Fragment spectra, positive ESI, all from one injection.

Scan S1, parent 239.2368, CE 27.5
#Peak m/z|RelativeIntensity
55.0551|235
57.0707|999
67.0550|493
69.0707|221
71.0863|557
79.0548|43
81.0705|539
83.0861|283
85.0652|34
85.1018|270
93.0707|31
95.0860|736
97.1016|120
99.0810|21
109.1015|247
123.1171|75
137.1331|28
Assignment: The ion is C16H31O+. Class: Fatty Acyls. Estimated probability 1.00.
Peak assignments: 55.0551 C4H7+ | 57.0707 C4H9+ | 67.0550 C5H7+ | 69.0707 C5H9+ | 71.0863 C5H11+ | 79.0548 C6H7+ | 81.0705 C6H9+ | 83.0861 C6H11+ | 85.1018 C6H13+ | 95.0860 C7H11+ | 97.1016 C7H13+ | 109.1015 C8H13+ | 123.1171 C9H15+

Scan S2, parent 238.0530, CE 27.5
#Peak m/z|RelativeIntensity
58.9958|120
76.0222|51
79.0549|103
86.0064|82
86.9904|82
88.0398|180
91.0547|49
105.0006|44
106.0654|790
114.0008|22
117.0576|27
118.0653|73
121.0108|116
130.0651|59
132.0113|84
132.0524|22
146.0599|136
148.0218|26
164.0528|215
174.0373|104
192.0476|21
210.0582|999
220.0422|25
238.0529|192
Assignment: Ion C11H12NO3S+, likely [M+H]+ of C11H11NO3S; structure open. Estimated probability 0.81.
Candidates, with the chance of each: 5-oxo-6-phenylthiomorpholine-3-carboxylic acid, O=C(O)C1CSC(c2ccccc2)C(=O)N1 as [M+H]+ (7%) | 2-benzoyl-1,3-thiazolidine-4-carboxylic acid, O=C(O)C1CSC(C(=O)c2ccccc2)N1 as [M+H]+ (5%) | O=C(O)C(CS)NC(=O)C(O)c1ccccc1 as [M+H-H2O]+ (3%) | something else (85%)
Peak assignments: 58.9958 C2H3S+ | 76.0222 C2H6NS+ | 79.0549 C6H7+ | 86.0064 C3H4NS+ | 86.9904 C3H3OS+ | 88.0398 C3H6NO2+ | 91.0547 C7H7+ | 105.0006 C3H5O2S+ | 106.0654 C7H8N+ | 118.0653 C8H8N+ | 121.0108 C7H5S+ | 130.0651 C9H8N+ | 132.0113 C4H6NO2S+ | 146.0599 C9H8NO+ (loss of C2H4O2S) | 164.0528 C9H10NS+ (loss of C2H2O3) | 174.0373 C10H8NS+ (loss of CH2O2 + H2O) | 210.0582 C10H12NO2S+ (loss of CO) | 238.0529 C11H12NO3S+ precursor

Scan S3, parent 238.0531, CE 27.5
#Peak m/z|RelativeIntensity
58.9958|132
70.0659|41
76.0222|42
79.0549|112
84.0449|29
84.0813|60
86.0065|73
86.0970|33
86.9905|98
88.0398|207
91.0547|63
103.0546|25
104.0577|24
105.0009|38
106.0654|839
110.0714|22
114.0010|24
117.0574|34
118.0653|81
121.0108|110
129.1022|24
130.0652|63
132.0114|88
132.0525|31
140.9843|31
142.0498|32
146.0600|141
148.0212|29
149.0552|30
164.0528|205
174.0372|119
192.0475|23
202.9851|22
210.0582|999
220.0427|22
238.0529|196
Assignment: Ion C11H12NO3S+, likely [M+H]+ of C11H11NO3S; structure open. Estimated probability 0.81.
Candidates, with the chance of each: 5-oxo-6-phenylthiomorpholine-3-carboxylic acid, O=C(O)C1CSC(c2ccccc2)C(=O)N1 as [M+H]+ (7%) | 2-benzoyl-1,3-thiazolidine-4-carboxylic acid, O=C(O)C1CSC(C(=O)c2ccccc2)N1 as [M+H]+ (5%) | O=C(O)C(CS)NC(=O)C(O)c1ccccc1 as [M+H-H2O]+ (3%) | something else (85%)
Peak assignments: 58.9958 C2H3S+ | 70.0659 C4H8N+ | 76.0222 C2H6NS+ | 79.0549 C6H7+ | 86.0065 C3H4NS+ | 86.9905 C3H3OS+ | 88.0398 C3H6NO2+ | 91.0547 C7H7+ | 106.0654 C7H8N+ | 118.0653 C8H8N+ | 121.0108 C7H5S+ | 130.0652 C9H8N+ | 132.0114 C4H6NO2S+ | 146.0600 C9H8NO+ (loss of C2H4O2S) | 164.0528 C9H10NS+ (loss of C2H2O3) | 174.0372 C10H8NS+ (loss of CH2O2 + H2O) | 210.0582 C10H12NO2S+ (loss of CO) | 238.0529 C11H12NO3S+ precursor

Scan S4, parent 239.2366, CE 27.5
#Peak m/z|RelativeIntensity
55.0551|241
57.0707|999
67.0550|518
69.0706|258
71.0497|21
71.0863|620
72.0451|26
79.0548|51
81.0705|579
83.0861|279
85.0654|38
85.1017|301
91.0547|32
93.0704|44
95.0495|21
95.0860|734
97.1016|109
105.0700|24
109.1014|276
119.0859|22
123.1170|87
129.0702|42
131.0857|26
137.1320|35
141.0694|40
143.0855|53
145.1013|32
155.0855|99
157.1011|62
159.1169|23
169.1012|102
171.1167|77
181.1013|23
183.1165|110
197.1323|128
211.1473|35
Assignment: The ion is C16H31O+. Class: Fatty Acyls. Estimated probability 1.00.
Peak assignments: 55.0551 C4H7+ | 57.0707 C4H9+ | 67.0550 C5H7+ | 69.0706 C5H9+ | 71.0863 C5H11+ | 79.0548 C6H7+ | 81.0705 C6H9+ | 83.0861 C6H11+ | 85.1017 C6H13+ | 93.0704 C7H9+ | 95.0860 C7H11+ | 97.1016 C7H13+ | 109.1014 C8H13+ | 123.1170 C9H15+

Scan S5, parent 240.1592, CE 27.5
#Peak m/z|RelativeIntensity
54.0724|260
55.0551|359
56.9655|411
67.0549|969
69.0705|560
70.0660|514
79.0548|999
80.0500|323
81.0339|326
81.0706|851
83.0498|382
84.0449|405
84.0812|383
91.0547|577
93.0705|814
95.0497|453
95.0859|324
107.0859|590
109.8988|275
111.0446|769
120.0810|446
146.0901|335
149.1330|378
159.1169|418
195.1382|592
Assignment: The ion is C13H22NO3+. Estimated probability 0.97.
Peak assignments: 55.0551 C4H7+ | 67.0549 C5H7+ | 69.0705 C5H9+ | 70.0660 C4H8N+ | 79.0548 C6H7+ | 80.0500 C5H6N+ | 81.0339 C5H5O+ | 81.0706 C6H9+ | 83.0498 C5H7O+ | 84.0449 C4H6NO+ | 84.0812 C5H10N+ | 91.0547 C7H7+ | 93.0705 C7H9+ | 95.0497 C6H7O+ | 95.0859 C7H11+ | 107.0859 C8H11+ | 111.0446 C6H7O2+ | 120.0810 C8H10N+ | 149.1330 C11H17+ (loss of C2H5NO3) | 159.1169 C12H15+ (loss of CH7NO3) | 195.1382 C12H19O2+ (loss of CH3NO)

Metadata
Organism listed for the study: Passiflora edulis
Acquired on: Q Exactive
Dataset: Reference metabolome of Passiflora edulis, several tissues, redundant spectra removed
